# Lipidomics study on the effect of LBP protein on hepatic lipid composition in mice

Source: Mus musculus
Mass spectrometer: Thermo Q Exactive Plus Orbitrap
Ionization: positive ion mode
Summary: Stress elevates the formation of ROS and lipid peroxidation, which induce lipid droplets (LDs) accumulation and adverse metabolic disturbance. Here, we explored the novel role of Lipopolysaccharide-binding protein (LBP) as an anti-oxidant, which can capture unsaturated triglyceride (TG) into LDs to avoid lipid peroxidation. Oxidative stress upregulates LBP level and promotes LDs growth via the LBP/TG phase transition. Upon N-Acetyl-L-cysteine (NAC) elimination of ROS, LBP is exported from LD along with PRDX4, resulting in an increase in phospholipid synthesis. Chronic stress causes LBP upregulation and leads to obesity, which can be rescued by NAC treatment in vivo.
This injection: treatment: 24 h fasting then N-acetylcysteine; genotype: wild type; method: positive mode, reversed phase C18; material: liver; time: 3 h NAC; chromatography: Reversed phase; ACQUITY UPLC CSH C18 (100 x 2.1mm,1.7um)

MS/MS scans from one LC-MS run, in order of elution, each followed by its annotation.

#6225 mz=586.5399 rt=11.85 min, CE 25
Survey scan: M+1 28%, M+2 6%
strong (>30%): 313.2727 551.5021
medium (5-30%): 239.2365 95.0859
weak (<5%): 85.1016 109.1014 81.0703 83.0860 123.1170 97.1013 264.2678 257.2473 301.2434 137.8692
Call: [M+NH4]+ of DG 16:0_16:0, C35H68O5 (rule-based lipid annotation). Branching and the place of the chain on the backbone are not determined.
Fragment ions: 551.5021: C35H67O4+ (H2O + NH3 lost); 239.2365: C16H31O+; 95.0859: C7H11+; 85.1016: C6H13+

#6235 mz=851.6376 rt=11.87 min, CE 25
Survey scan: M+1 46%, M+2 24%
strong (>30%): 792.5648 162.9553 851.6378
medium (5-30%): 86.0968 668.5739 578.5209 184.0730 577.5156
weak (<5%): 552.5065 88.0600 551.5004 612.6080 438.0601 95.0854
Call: Lipid SM 42:2;O2 (C47H93N2O6P, [M+K]+); chains and positions are not fixed. Another ion of the same compound would help confirm this. (p = 0.93).
Fragment ions: 851.6378: precursor; 792.5648: C44H84KNO6P+ (C3H9N lost); 86.0968: C5H12N+

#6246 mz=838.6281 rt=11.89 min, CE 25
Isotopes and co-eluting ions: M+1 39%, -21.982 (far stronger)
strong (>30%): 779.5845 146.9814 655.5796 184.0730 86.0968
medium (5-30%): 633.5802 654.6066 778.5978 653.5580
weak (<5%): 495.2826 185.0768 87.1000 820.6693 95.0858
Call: Lipid PC 38:1 (C46H90NO8P, [M+Na]+); chains and positions are not fixed. Another ion of the same compound would help confirm this. (p = 0.93).
Fragment ions: 146.9814: C2H5NaO4P+; 86.0968: C5H12N+

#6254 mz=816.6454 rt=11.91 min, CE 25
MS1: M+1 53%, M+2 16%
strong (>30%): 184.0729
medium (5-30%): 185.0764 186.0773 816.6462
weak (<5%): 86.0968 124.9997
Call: PC 38:1, C46H90NO8P, [M+H]+; phosphatidylcholine by its class-specific fragments.
Fragment ions: 816.6462: precursor; 184.0729: C5H15NO4P+

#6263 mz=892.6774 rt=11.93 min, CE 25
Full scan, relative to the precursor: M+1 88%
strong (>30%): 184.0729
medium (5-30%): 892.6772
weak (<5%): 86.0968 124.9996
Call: Lipid PC 44:5 (C52H94NO8P, [M+H]+); chains and positions are not fixed. (p = 0.94).
Fragment ions: 892.6772: precursor; 184.0729: C5H15NO4P+; 86.0968: C5H12N+

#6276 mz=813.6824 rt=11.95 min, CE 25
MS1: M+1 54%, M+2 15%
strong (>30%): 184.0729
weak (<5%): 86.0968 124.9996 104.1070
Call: Lipid SM 42:2;O2 (C47H93N2O6P, [M+H]+); chains and positions are not fixed. (p = 0.98).
Fragment ions: 184.0729: C5H15NO4P+; 86.0968: C5H12N+

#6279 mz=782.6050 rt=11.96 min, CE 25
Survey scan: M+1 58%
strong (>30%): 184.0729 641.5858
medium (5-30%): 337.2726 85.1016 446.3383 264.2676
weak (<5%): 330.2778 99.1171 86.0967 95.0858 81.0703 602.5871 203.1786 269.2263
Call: The ion is C45H85NO7P+. (p = 0.91).
Fragment ions: 641.5858: C43H77O3+; 446.3383: C24H49NO4P+; 184.0729: C5H15NO4P+; 99.1171: C7H15+; 86.0967: C5H12N+; 85.1016: C6H13+

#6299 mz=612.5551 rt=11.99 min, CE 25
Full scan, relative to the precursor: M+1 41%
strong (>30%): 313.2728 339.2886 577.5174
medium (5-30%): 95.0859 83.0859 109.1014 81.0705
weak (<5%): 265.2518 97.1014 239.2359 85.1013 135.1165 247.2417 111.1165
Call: Lipid: DG 16:0_18:1 (C37H70O5, [M+NH4]+).
Fragment ions: 339.2886: C21H39O3+; 109.1014: C8H13+; 97.1014: C7H13+; 95.0859: C7H11+; 83.0859: C6H11+; 81.0705: C6H9+

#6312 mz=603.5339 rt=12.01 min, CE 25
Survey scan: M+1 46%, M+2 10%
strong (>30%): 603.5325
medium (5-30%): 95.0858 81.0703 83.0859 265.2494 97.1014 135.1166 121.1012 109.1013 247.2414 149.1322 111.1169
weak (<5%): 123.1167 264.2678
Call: The ion is C39H71O4+. (p = 1.00).
Fragment ions: 603.5325: precursor; 247.2414: C18H31+; 149.1322: C11H17+; 135.1166: C10H15+; 123.1167: C9H15+; 121.1012: C9H13+; 111.1169: C8H15+; 109.1013: C8H13+; 97.1014: C7H13+; 95.0858: C7H11+; 83.0859: C6H11+; 81.0703: C6H9+

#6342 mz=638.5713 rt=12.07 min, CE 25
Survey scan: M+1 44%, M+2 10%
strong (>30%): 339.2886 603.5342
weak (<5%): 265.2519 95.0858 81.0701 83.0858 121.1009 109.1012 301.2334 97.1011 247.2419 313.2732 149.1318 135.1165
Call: Lipid: DG 18:1_18:1 (C39H72O5, [M+NH4]+).
Fragment ions: 603.5342: C39H71O4+ (H2O + NH3 lost); 339.2886: C21H39O3+; 265.2519: C18H33O+

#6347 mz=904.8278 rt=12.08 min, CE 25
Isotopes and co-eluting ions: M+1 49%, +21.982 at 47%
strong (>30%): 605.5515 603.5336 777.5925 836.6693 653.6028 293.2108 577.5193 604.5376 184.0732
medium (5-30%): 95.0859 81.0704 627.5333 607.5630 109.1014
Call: [M+NH4]+ of TG 54:2, C57H106O6 (rule-based lipid annotation).
Fragment ions: 605.5515: C39H73O4+; 603.5336: C39H71O4+; 577.5193: C37H69O4+; 293.2108: C18H29O3+; 109.1014: C8H13+; 95.0859: C7H11+; 81.0704: C6H9+

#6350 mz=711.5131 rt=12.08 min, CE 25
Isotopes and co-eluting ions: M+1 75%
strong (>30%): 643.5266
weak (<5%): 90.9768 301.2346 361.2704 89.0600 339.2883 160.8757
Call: No confident match or formula.

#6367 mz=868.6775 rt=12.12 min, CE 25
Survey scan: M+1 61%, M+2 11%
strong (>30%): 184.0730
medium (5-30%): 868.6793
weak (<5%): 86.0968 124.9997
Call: Lipid PC 42:3 (C50H94NO8P, [M+H]+); chains and positions are not fixed. (p = 0.93).
Fragment ions: 868.6793: precursor; 184.0730: C5H15NO4P+

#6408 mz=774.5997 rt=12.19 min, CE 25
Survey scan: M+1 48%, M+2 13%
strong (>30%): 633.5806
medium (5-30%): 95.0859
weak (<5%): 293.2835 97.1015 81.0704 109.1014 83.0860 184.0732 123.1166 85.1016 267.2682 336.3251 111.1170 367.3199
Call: Level 3: PE 38:1 | C43H84NO8P | [M+H]+.
Fragment ions: 633.5806: C41H77O4+; 293.2835: C20H37O+; 97.1015: C7H13+; 95.0859: C7H11+

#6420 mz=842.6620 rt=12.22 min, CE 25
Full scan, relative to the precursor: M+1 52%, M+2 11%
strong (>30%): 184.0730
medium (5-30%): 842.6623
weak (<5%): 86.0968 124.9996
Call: Likely formula C48H92NO8P ([M+H]+, ion C48H93NO8P+). (p = 1.00).
Fragment ions: 842.6623: precursor; 184.0730: C5H15NO4P+; 86.0968: C5H12N+

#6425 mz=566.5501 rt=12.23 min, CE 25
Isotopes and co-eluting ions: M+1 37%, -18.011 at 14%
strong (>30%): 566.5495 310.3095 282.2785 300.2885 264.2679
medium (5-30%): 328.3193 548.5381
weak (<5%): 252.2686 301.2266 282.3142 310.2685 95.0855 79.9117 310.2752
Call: ceramide; Cer 18:1;O2/18:0; C36H71NO3; [M+H]+.
Fragment ions: 566.5495: precursor; 282.2785: C18H36NO+; 264.2679: C18H34N+; 252.2686: C17H34N+

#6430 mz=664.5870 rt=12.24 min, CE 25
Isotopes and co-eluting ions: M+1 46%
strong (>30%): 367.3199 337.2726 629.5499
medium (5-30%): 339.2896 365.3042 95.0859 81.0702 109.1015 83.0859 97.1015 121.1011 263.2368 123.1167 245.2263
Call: [M+NH4]+ of DG 18:2_20:1, C41H74O5 (rule-based lipid annotation).
Fragment ions: 629.5499: C41H73O4+ (H2O + NH3 lost); 367.3199: C23H43O3+; 365.3042: C23H41O3+; 339.2896: C21H39O3+; 263.2368: C18H31O+; 245.2263: C18H29+; 123.1167: C9H15+; 121.1011: C9H13+; 109.1015: C8H13+; 97.1015: C7H13+; 95.0859: C7H11+; 83.0859: C6H11+; 81.0702: C6H9+

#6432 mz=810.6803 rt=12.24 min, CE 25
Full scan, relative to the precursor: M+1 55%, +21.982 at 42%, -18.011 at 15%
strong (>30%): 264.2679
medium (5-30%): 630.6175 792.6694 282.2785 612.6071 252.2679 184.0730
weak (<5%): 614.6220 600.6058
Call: Head-group and chain ions give hexosylceramide: HexCer 18:1;O2/24:1, C48H91NO8, [M+H]+.
Fragment ions: 792.6694: C48H90NO7+ (H2O lost); 630.6175: C42H80NO2+; 612.6071: C42H78NO+; 282.2785: C18H36NO+; 264.2679: C18H34N+; 252.2679: C17H34N+

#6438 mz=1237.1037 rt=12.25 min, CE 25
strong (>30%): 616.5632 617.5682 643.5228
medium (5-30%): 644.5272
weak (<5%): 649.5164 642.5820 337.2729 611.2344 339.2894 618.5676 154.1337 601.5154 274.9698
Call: Unknown.

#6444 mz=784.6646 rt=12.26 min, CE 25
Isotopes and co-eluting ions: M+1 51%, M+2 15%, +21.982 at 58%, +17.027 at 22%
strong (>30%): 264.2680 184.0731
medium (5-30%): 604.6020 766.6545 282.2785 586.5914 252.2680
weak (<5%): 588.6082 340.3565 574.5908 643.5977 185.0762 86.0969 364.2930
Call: HexCer 18:1;O2/22:0, C46H89NO8, [M+H]+; hexosylceramide by its class-specific fragments.
Fragment ions: 766.6545: C46H88NO7+ (H2O lost); 604.6020: C40H78NO2+; 586.5914: C40H76NO+; 282.2785: C18H36NO+; 264.2680: C18H34N+; 252.2680: C17H34N+
